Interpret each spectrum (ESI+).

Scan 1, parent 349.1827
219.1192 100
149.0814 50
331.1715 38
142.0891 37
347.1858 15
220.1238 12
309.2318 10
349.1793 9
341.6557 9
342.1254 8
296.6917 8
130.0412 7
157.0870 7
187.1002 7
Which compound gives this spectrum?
[M+H]+ of C18H22F2N4O: OC(CCCN1CCN(c2ncc(F)cn2)CC1)c1ccc(F)cc1. Estimated probability 1.00. RT = 188 s.
Candidates for C18H22F2N4O [M+H]+, with the chance of each: OC(CCCN1CCN(c2ncc(F)cn2)CC1)c1ccc(F)cc1: 100%; not listed: 0%
Peak formulas, by exact mass: 331.1715 C18H21F2N4+ (H2O lost); 219.1192 C14H16FO+; 187.1002 C7H12FN4O+; 149.0814 C7H9N4+

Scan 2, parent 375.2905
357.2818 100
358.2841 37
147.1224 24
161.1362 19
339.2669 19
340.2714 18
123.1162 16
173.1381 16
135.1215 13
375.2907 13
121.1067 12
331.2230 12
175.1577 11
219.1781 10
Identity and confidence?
The ion is C24H39O3+. Estimated probability 0.99. RT = 295 s.
Peak formulas, by exact mass: 375.2907 C24H39O3+ (precursor); 357.2818 C24H37O2+ (H2O lost); 339.2669 C24H35O+ (2 H2O lost); 123.1162 C9H15+

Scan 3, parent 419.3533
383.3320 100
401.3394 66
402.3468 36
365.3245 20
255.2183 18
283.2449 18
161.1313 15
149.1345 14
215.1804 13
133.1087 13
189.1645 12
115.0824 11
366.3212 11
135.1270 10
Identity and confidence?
The ion is C27H47O3+. Likely class: Steroids and steroid derivatives. Estimated probability 0.97. RT = 311 s.
Candidates for C27H46O3 [M+H]+, with the chance of each: 7alpha,25-dihydroxycholesterol, CC(CCCC(C)(C)O)C1CCC2C3C(O)C=C4CC(O)CCC4(C)C3CCC12C: 21%; Secosterol-B, CC(C)CCCC(C)C1CCC2C3C(CCC12C)C1(C)CCC(O)CC1(O)C3C=O: 6%; CC(C)CCCC(C)C1CCC2C3C(C)CC(=O)C(C)(CCC(=O)O)C3CCC12C: 4%; not listed: 69%
Peak formulas, by exact mass: 401.3394 C27H45O2+ (H2O lost); 383.3320 C27H43O+ (2 H2O lost); 215.1804 C16H23+; 189.1645 C14H21+; 161.1313 C12H17+

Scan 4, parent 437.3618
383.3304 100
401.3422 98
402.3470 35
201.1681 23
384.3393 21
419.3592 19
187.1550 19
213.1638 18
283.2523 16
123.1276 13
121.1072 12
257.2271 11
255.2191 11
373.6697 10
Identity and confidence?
The ion is C27H49O4+. Estimated probability 0.98. RT = 311 s.
Candidates for C27H48O4 [M+H]+, with the chance of each: 5beta-cholestane-3alpha,7alpha,12alpha,26-tetrol, CC(CO)CCCC(C)C1CCC2C3C(O)CC4CC(O)CCC4(C)C3CC(O)C12C: 7%; Certonardosterol F, CC(C)C(O)CCC(C)C1CC(O)C2C3CC(O)C4CC(O)CCC4(C)C3CCC12C: 3%; not listed: 90%
Peak formulas, by exact mass: 401.3422 C27H45O2+ (2 H2O lost); 383.3304 C27H43O+ (3 H2O lost); 213.1638 C16H21+

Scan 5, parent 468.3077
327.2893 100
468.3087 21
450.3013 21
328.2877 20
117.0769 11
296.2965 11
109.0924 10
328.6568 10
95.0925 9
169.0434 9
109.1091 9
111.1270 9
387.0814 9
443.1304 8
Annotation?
Level 3: LPE 17:0 | C22H46NO7P | [M+H]+. RT = 366 s.
Peak formulas, by exact mass: 468.3087 C22H47NO7P+ (precursor); 450.3013 C22H45NO6P+ (H2O lost); 327.2893 C20H39O3+; 296.2965 C19H38NO+

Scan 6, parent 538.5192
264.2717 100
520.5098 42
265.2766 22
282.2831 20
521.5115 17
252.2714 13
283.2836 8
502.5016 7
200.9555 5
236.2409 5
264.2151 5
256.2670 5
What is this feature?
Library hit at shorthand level: Cer 18:1;O2/16:0 | C34H67NO3 | [M+H]+. RT = 586 s.
Peak formulas, by exact mass: 520.5098 C34H66NO2+ (H2O lost); 502.5016 C34H64NO+ (2 H2O lost)

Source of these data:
Species: Homo sapiens
Instrument: impact
This injection: material: feces; extract: ethanol-water (9:1); method: C18 reverse phase, ESI positive, Maxis Impact HD; clinical group: healthy; time: day 12
Title: Malawi Legume Study
Repository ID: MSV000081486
